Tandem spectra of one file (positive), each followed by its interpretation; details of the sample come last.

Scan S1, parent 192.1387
dominant [>50%]: m/z 192.138 [C12H18NO+ precursor]
intermediate [10-50%]: m/z 119.049 [C8H7O+ (C4H11N lost)]
minor [<10%]: m/z 100.076 [C5H10NO+ (C7H8 lost)]; 101.023; 102.027; 128.019; 129.055; 130.058; 133.032; 186.959
Interpretation: Ion formula C12H18NO+; adduct and structure open. Likely class: Benzene and substituted derivatives. Retention 42 s.

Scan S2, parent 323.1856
dominant [>50%]: m/z 245.153 [C16H21O2+ (C2H6O3 lost)]; 273.149 [C17H21O3+ (CH6O2 lost)]
intermediate [10-50%]: m/z 145.101 [C11H13+]; 157.101 [C12H13+]; 185.133 [C14H17+]; 199.148 [C15H19+]; 209.133 [C16H17+]; 227.143 [C16H19O+ (C2H8O4 lost)]; 231.103; 255.138 [C17H19O2+ (CH8O3 lost)]
Interpretation: C18H27O5+; most likely C18H26O5 as [M+H]+. No structure assigned. Retention 48 s.

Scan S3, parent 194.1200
dominant [>50%]: m/z 135.044 [C8H7O2+ (C3H9N lost)]; 194.118 [C11H16NO2+ precursor]
intermediate [10-50%]: m/z 85.029 [C4H5O2+]; 99.044 [C5H7O2+ (C6H9N lost)]; 127.039; 132.074; 138.066
minor [<10%]: m/z 97.029 [C5H5O2+ (C6H11N lost)]; 129.055; 131.070
Interpretation: Ion formula C11H16NO2+; adduct and structure open. Retention 56 s.

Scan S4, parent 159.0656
dominant [>50%]: m/z 99.044 [C5H7O2+ (C2H4O2 lost)]; 159.066 [C7H11O4+ precursor]
intermediate [10-50%]: m/z 81.034 [C5H5O+ (C2H6O3 lost)]; 85.029 [C4H5O2+ (C3H6O2 lost)]; 97.029 [C5H5O2+ (C2H6O2 lost)]; 100.076; 113.060 [C6H9O2+ (CH2O2 lost)]; 117.055 [C5H9O3+ (C2H2O lost)]; 127.039 [C6H7O3+ (CH4O lost)]; 128.951
Interpretation: Ion formula C7H11O4+; adduct and structure open. Retention 60 s.

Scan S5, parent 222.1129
dominant [>50%]: m/z 107.049 [C7H7O+]; 116.071 [C5H10NO2+]
intermediate [10-50%]: m/z 222.113 [C12H16NO3+ precursor]
minor [<10%]: m/z 136.022; 158.081; 175.062; 176.090; 206.984
Interpretation: C12H16NO3+; most likely C12H15NO3 as [M+H]+. No structure assigned. Likely class: Carboxylic acids and derivatives. Retention 61 s.

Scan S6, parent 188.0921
dominant [>50%]: m/z 84.045 [C4H6NO+]; 111.044 [C6H7O2+ (C2H7NO2 lost)]; 126.055 [C6H8NO2+ (C2H6O2 lost)]; 128.071 [C6H10NO2+ (C2H4O2 lost)]
intermediate [10-50%]: m/z 83.049 [C5H7O+]; 85.029 [C4H5O2+]; 110.060 [C6H8NO+ (C2H6O3 lost)]; 146.081 [C6H12NO3+ (C2H2O lost)]; 170.081 [C8H12NO3+ (H2O lost)]; 188.092 [C8H14NO4+ precursor]
Interpretation: Ion formula C8H14NO4+; adduct and structure open. Likely class: Organooxygen compounds. Retention 64 s.

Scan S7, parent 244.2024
dominant [>50%]: m/z 244.202 [C12H26N3O2+ precursor]
intermediate [10-50%]: m/z 100.112 [C6H14N+]; 114.091 [C6H12NO+]; 131.118 [C6H15N2O+]; 209.165 [C12H21N2O+ (H2O + NH3 lost)]; 227.176 [C12H23N2O2+ (NH3 lost)]
minor [<10%]: m/z 84.081 [C5H10N+]; 96.081 [C6H10N+]; 128.071 [C6H10NO2+]; 171.021
Interpretation: Ion formula C12H26N3O2+; adduct and structure open. Retention 65 s.

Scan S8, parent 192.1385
dominant [>50%]: m/z 119.049 [C8H7O+ (C4H11N lost)]; 192.138 [C12H18NO+ precursor]
minor [<10%]: m/z 100.076 [C5H10NO+ (C7H8 lost)]; 107.049 [C7H7O+ (C5H11N lost)]; 119.994; 127.039; 146.060; 146.096 [C10H12N+ (C2H6O lost)]; 157.050; 174.091
Interpretation: Ion formula C12H18NO+; adduct and structure open. Likely class: Benzene and substituted derivatives. Retention 76 s.

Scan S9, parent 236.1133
dominant [>50%]: m/z 107.049 [C7H7O+]; 130.087; 159.066 [C7H11O4+ (C2H7NO2 lost)]
minor [<10%]: m/z 84.081; 88.076; 117.055; 146.081; 168.103; 204.124; 218.119
Interpretation: Ion formula C9H18NO6+; adduct and structure open. Retention 87 s.

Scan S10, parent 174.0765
dominant [>50%]: m/z 128.071 [C6H10NO2+ (CH2O2 lost)]; 132.066 [C5H10NO3+ (C2H2O lost)]
intermediate [10-50%]: m/z 86.060 [C4H8NO+ (C3H4O3 lost)]; 96.045 [C5H6NO+ (C2H6O3 lost)]; 100.039 [C4H6NO2+ (C3H6O2 lost)]; 114.055 [C5H8NO2+ (C2H4O2 lost)]; 127.105; 142.050 [C6H8NO3+ (CH4O lost)]; 156.066 [C7H10NO3+ (H2O lost)]; 174.076 [C7H12NO4+ precursor]
Interpretation: Ion formula C7H12NO4+; adduct and structure open. Retention 87 s.

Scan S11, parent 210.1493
dominant [>50%]: m/z 210.149 [C12H20NO2+ precursor]
intermediate [10-50%]: m/z 107.086 [C8H11+]; 151.076 [C9H11O2+ (C3H9N lost)]
minor [<10%]: m/z 79.055 [C6H7+]; 85.029 [C4H5O2+]; 87.044 [C4H7O2+]; 105.070 [C8H9+]; 111.008; 143.034; 164.071
Interpretation: Ion formula C12H20NO2+; adduct and structure open. Retention 88 s.

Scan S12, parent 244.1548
dominant [>50%]: m/z 244.155 [C12H22NO4+ precursor]
intermediate [10-50%]: m/z 98.097 [C6H12N+]; 194.118 [C11H16NO2+ (CH6O2 lost)]
minor [<10%]: m/z 84.081 [C5H10N+]; 86.097 [C5H12N+]; 166.123 [C10H16NO+ (C2H6O3 lost)]; 184.134 [C10H18NO2+ (C2H4O2 lost)]; 200.165 [C11H22NO2+ (CO2 lost)]; 212.128 [C11H18NO3+ (CH4O lost)]; 226.143 [C12H20NO3+ (H2O lost)]
Interpretation: Ion formula C12H22NO4+; adduct and structure open. Retention 93 s.

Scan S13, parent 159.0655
dominant [>50%]: m/z 99.044 [C5H7O2+ (C2H4O2 lost)]; 127.040 [C6H7O3+ (CH4O lost)]; 159.066 [C7H11O4+ precursor]
intermediate [10-50%]: m/z 81.034 [C5H5O+ (C2H6O3 lost)]; 85.029 [C4H5O2+ (C3H6O2 lost)]; 97.029 [C5H5O2+ (C2H6O2 lost)]; 113.023 [C5H5O3+ (C2H6O lost)]; 113.060 [C6H9O2+ (CH2O2 lost)]; 127.030; 128.951
Interpretation: Ion formula C7H11O4+; adduct and structure open. Retention 110 s.

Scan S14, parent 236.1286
dominant [>50%]: m/z 107.049 [C7H7O+]; 130.087 [C6H12NO2+]
intermediate [10-50%]: m/z 159.066; 236.128 [C13H18NO3+ precursor]
minor [<10%]: m/z 86.060; 101.060; 190.086; 190.122; 218.119; 218.154
Interpretation: C13H18NO3+; most likely C13H17NO3 as [M+H]+. No structure assigned. Retention 119 s.

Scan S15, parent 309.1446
dominant [>50%]: m/z 107.049 [C7H7O+]; 116.071 [C5H10NO2+]; 203.103 [C8H15N2O4+]; 309.147 [C15H21N2O5+ precursor]
intermediate [10-50%]: m/z 291.134 [C15H19N2O4+ (H2O lost)]
minor [<10%]: m/z 84.081 [C5H10N+]; 86.097 [C5H12N+]; 203.137; 279.146; 291.098
Interpretation: C15H21N2O5+; most likely C15H20N2O5 as [M+H]+. No structure assigned. Likely class: Carboxylic acids and derivatives. Retention 120 s.

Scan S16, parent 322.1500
dominant [>50%]: m/z 138.055 [C7H8NO2+]
intermediate [10-50%]: m/z 126.055 [C6H8NO2+]; 129.018 [C5H5O4+]; 144.066 [C6H10NO3+]; 168.066 [C8H10NO3+]; 180.024; 185.081 [C9H13O4+]; 186.077 [C8H12NO4+]; 216.134
minor [<10%]: m/z 107.049 [C7H7O+]
Interpretation: C13H24NO8+; most likely C13H23NO8 as [M+H]+. No structure assigned. Likely class: Organooxygen compounds. Retention 124 s.
Possible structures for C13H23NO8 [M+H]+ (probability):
  COC(=O)C(C)OC1C(O)C(CO)OC(OC)C1NC(C)=O, p=30%
  CC(=O)NC1C(OCCCCC(=O)O)OC(CO)C(O)C1O, p=3%
  none of these, p=67%

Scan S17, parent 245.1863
dominant [>50%]: m/z 100.112 [C6H14N+]; 245.186 [C12H25N2O3+ precursor]
intermediate [10-50%]: m/z 107.049 [C7H7O+]; 209.165 [C12H21N2O+ (2 H2O lost)]; 227.176 [C12H23N2O2+ (H2O lost)]
minor [<10%]: m/z 84.081 [C5H10N+]; 86.097 [C5H12N+]; 117.139 [C6H17N2+]; 173.986; 185.002
Interpretation: C12H25N2O3+; most likely C12H24N2O3 as [M+H]+. No structure assigned. Retention 124 s.
Possible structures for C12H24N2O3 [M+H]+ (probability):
  6-(6-aminohexylamino)-6-oxohexanoic acid, NCCCCCCNC(=O)CCCCC(=O)O (in silico), p=22%
  none of these, p=78%

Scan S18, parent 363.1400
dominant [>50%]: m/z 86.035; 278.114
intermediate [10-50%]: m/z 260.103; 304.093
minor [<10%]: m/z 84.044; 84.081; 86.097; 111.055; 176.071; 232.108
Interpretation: Unknown. Retention 126 s.

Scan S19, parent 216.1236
dominant [>50%]: m/z 216.124 [C10H18NO4+ precursor]
intermediate [10-50%]: m/z 98.060 [C5H8NO+]; 113.060 [C6H9O2+]; 124.076 [C7H10NO+ (C3H8O3 lost)]; 125.060 [C7H9O2+ (C3H9NO2 lost)]; 140.071 [C7H10NO2+ (C3H8O2 lost)]; 142.087 [C7H12NO2+ (C3H6O2 lost)]; 156.102 [C8H14NO2+ (C2H4O2 lost)]; 166.087 [C9H12NO2+ (CH6O2 lost)]; 184.097 [C9H14NO3+ (CH4O lost)]
Interpretation: Ion formula C10H18NO4+; adduct and structure open. Retention 130 s.

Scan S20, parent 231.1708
dominant [>50%]: m/z 114.092 [C6H12NO+]; 214.144 [C11H20NO3+ (NH3 lost)]
intermediate [10-50%]: m/z 86.097 [C5H12N+]; 131.118 [C6H15N2O+]; 196.134 [C11H18NO2+ (H2O + NH3 lost)]; 213.160 [C11H21N2O2+ (H2O lost)]; 231.171 [C11H23N2O3+ precursor]
minor [<10%]: m/z 128.071 [C6H10NO2+]; 168.139 [C10H18NO+ (CH5NO2 lost)]; 186.149 [C10H20NO2+ (CH3NO lost)]
Interpretation: Ion formula C11H23N2O3+; adduct and structure open. Retention 132 s.
Possible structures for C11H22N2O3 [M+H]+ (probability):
  6-(5-hydroxypentanoylamino)hexanamide, NC(=O)CCCCCNC(=O)CCCCO, p=18%
  none of these, p=82%

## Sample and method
Source given for the study: environmental samples
MS platform: Q Exactive
Preparation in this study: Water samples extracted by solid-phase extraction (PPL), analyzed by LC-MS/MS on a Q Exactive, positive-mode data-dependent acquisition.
Extract: solid-phase extraction (PPL)
Material: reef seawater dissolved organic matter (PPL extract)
Setting: coral reef, Moorea
Project: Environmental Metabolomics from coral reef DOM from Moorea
